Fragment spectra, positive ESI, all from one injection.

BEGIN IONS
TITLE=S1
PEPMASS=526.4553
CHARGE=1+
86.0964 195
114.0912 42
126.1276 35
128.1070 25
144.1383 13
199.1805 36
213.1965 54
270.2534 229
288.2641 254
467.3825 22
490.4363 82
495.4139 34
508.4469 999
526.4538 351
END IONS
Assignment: Fragment formulas: 508.4469 C30H58N3O3+, 288.2641 C15H34N3O2+, 270.2534 C15H32N3O+, 86.0964 C5H12N+. C30H60N3O4+; most likely C30H59N3O4 as [M+H]+. No structure assigned. Confidence 0.96. Retention 274 s.

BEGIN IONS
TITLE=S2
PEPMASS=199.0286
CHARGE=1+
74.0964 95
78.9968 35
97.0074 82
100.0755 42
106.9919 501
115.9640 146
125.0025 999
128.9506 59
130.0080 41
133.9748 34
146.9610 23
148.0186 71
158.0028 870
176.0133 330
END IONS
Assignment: Unassigned. Retention 278 s.

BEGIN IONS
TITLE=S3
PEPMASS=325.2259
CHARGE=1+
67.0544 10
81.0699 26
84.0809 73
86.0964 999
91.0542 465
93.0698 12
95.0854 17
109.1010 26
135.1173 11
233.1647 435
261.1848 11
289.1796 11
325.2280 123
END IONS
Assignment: Fragment formulas: 91.0542 C7H7+, 86.0964 C5H12N+. Composition C21H29N2O+; not identified further. Class: Carboxylic acids and derivatives. Confidence 1.00. Retention 281 s.

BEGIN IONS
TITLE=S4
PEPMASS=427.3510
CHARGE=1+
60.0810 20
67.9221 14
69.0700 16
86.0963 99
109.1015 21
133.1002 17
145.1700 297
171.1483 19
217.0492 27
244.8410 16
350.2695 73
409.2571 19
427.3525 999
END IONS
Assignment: Assigned ions: 350.2695 C21H36NO3+, 171.1483 C9H19N2O+, 145.1700 C8H21N2+, 109.1015 C8H13+, 86.0963 C5H12N+, 60.0810 C3H10N+. Ion formula probably C24H47N2O4+. Confidence 0.54. Retention 282 s.

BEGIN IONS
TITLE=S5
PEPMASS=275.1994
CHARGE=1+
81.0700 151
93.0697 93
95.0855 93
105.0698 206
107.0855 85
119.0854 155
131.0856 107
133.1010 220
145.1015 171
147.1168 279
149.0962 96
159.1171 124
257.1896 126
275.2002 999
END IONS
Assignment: Peaks explained: 147.1168 C11H15+, 133.1010 C10H13+. Composition C18H27O2+; not identified further. Class: Fatty Acyls. Confidence 1.00. Retention 283 s.

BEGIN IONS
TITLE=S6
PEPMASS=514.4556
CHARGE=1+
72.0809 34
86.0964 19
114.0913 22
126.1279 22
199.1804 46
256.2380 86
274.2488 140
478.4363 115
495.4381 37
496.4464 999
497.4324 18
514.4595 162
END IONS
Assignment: Fragment formulas: 496.4464 C29H58N3O3+, 478.4363 C29H56N3O2+, 274.2488 C14H32N3O2+, 256.2380 C14H30N3O+, 199.1804 C11H23N2O+. C29H60N3O4+; most likely C29H59N3O4 as [M+H]+. No structure assigned. Confidence 0.70. Retention 283 s.

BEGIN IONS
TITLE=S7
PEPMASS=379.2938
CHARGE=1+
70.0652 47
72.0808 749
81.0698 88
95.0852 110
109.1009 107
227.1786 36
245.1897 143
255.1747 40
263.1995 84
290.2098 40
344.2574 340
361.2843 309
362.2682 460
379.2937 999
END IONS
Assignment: Peaks explained: 362.2682 C22H36NO3+, 72.0808 C4H10N+. C22H39N2O3+; most likely C22H38N2O3 as [M+H]+. No structure assigned. Confidence 0.81. Retention 289 s.

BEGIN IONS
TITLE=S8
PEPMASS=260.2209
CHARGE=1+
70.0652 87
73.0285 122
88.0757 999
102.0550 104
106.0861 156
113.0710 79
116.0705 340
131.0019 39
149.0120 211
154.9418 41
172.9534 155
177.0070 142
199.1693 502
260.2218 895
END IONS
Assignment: C14H30NO3+; most likely C14H29NO3 as [M+H]+. No structure assigned. Confidence 0.97. Retention 294 s.
Possible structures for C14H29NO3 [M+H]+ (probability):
41% N,N-bis(2-hydroxyethyl)decanamide, CCCCCCCCCC(=O)N(CCO)CCO
59% other

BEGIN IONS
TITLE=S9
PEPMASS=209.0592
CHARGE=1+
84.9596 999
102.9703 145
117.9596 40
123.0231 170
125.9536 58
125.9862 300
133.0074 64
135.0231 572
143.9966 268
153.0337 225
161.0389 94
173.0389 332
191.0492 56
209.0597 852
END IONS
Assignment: Unknown. Retention 304 s.

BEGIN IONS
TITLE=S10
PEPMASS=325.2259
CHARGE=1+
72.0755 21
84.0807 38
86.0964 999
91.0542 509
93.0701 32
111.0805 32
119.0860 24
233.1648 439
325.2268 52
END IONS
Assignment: Peaks explained: 233.1648 C14H21N2O+, 91.0542 C7H7+, 86.0964 C5H12N+. Composition C21H29N2O+; not identified further. Class: Carboxylic acids and derivatives. Confidence 1.00. Retention 324 s.

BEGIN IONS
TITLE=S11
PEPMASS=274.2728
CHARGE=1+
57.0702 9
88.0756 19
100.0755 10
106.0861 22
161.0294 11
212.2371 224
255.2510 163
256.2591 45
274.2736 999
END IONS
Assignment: Assigned ions: 212.2371 C14H30N+, 106.0861 C4H12NO2+, 100.0755 C5H10NO+, 88.0756 C4H10NO+. C16H36NO2+; most likely C16H35NO2 as [M+H]+. No structure assigned. Class: Organonitrogen compounds. Confidence 0.98. Retention 326 s.
Possible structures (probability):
8% Palmitic acid, CCCCCCCCCCCCCCCC(=O)O as [M+NH4]+
6% Lauryldiethanolamine, CCCCCCCCCCCCN(CCO)CCO as [M+H]+
86% other

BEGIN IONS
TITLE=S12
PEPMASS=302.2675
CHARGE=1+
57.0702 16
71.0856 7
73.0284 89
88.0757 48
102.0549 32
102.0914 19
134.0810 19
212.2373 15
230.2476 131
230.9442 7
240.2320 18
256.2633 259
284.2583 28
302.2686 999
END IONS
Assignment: Peaks explained: 284.2583 C17H34NO2+, 256.2633 C16H34NO+, 230.2476 C14H32NO+, 102.0549 C4H8NO2+, 88.0757 C4H10NO+, 73.0284 C3H5O2+. C17H36NO3+; most likely C17H35NO3 as [M+H]+. No structure assigned. Confidence 0.74. Retention 330 s.

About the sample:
Organism: Elephas maximus
Instrument: Q Exactive
Method: LC-MS/MS, Q Exactive, DDA
Material: feces
Extract: 50% methanol
Data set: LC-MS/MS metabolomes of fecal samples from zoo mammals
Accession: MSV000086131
